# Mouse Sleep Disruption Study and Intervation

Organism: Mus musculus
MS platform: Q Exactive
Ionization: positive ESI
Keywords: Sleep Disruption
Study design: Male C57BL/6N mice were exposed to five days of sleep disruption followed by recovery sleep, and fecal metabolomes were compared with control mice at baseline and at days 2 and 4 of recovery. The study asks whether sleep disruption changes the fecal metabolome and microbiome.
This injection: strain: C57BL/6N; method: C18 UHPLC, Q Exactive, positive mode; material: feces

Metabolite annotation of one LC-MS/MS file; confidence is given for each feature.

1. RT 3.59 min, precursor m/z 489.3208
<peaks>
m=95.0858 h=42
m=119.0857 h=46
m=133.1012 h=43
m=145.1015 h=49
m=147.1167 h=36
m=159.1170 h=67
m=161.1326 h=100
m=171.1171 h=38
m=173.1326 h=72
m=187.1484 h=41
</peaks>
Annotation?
Assigned ions: 173.1326 C13H17+, 161.1326 C12H17+, 159.1170 C12H15+, 145.1015 C11H13+. C29H45O6+; most likely C29H44O6 as [M+H]+. No structure assigned. Likely class: Prenol lipids.
Ranked candidates for C29H44O6 [M+H]+: CC1(C)CCC2(C(=O)O)CCC3=C(CCC4C3(C)CCC3C4(C)CC(O)C(O)C3(C)C(=O)O)C2C1: 0.29 | other: 0.71

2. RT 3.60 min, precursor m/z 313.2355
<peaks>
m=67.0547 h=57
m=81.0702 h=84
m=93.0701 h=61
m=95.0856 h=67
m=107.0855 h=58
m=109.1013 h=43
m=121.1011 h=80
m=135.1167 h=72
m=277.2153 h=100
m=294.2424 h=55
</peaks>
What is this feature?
The ion is C18H33O4+.

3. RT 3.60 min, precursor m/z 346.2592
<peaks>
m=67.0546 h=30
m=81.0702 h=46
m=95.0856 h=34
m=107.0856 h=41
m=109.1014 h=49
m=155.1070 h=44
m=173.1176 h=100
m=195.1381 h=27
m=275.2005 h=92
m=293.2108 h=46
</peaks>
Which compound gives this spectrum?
Fragment formulas: 275.2005 C18H27O2+, 173.1176 C9H17O3+. C18H36NO5+; most likely C18H32O5 as [M+NH4]+. No structure assigned. Likely class: Fatty Acyls.

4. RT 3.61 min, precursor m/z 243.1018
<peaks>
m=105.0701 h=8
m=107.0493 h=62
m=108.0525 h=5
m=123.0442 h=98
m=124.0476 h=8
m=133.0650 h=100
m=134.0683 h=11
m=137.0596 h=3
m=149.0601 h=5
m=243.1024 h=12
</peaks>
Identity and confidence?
[M+H]+ of Equol (C15H14O3); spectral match. Oc1ccc(C2COc3cc(O)ccc3C2)cc1. Compound class: Phenylpropanoids and polyketides > Isoflavonoids.

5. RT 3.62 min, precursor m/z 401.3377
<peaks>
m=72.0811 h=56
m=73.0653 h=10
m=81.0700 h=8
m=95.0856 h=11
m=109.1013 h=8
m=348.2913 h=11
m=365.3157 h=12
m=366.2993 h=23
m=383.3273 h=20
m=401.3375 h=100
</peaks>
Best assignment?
Fragments: 383.3273 C22H43N2O3+, 366.2993 C22H40NO3+, 72.0811 C4H10N+. C22H45N2O4+; most likely C22H44N2O4 as [M+H]+. No structure assigned.

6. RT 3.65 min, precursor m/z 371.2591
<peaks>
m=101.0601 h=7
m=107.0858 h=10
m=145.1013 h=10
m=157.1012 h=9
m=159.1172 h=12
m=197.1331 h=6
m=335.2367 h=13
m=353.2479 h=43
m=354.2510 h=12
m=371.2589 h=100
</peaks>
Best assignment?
The ion is C24H35O3+. Likely class: Steroids and steroid derivatives.

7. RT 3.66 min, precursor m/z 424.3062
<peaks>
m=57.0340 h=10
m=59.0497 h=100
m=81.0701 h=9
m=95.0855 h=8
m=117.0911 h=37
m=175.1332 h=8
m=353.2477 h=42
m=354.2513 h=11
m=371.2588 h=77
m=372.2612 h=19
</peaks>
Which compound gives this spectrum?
C24H42NO5+; most likely C24H38O5 as [M+NH4]+. No structure assigned. Likely class: Steroids and steroid derivatives.
Ranked candidates for C24H38O5 [M+NH4]+: 7-Ketodeoxycholic acid, CC(CCC(=O)O)C1CCC2C3C(=O)CC4CC(O)CCC4(C)C3CC(O)C12C: 0.14 | CC(CCC(=O)O)C1CCC2C3C(O)CC4CC(O)CCC4(C)C3C(=O)CC12C: 0.04 | CC(CCC(=O)O)C1CCC2C3C(O)C(=O)C4CC(O)CCC4(C)C3CCC12C: 0.03 | other: 0.79

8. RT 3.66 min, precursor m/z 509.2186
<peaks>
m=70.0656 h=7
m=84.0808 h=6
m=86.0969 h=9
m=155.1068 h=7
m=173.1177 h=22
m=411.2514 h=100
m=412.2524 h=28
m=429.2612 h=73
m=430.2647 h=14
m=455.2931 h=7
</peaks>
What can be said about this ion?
Fragments: 429.2612 C24H38NaO5+, 411.2514 C24H36NaO4+, 173.1177 C9H17O3+, 155.1068 C9H15O2+. C24H38NaO8S+; most likely C24H38O8S as [M+Na]+. No structure assigned. Likely class: Steroids and steroid derivatives.
Ranked candidates for C24H38O8S [M+Na]+: CC(CCC(=O)O)C1CCC2C3C(O)CC4CC(OS(=O)(=O)O)CCC4(C)C3CC(=O)C12C (in silico): 0.13 | CC(CCC(=O)O)C1CCC2C3C(OS(=O)(=O)O)CC4CC(=O)CCC4(C)C3CC(O)C12C: 0.13 | CC(CCC(=O)O)C1CCC2C3C(=O)CC4CC(O)CCC4(C)C3CC(OS(=O)(=O)O)C12C (in silico): 0.03 | other: 0.71
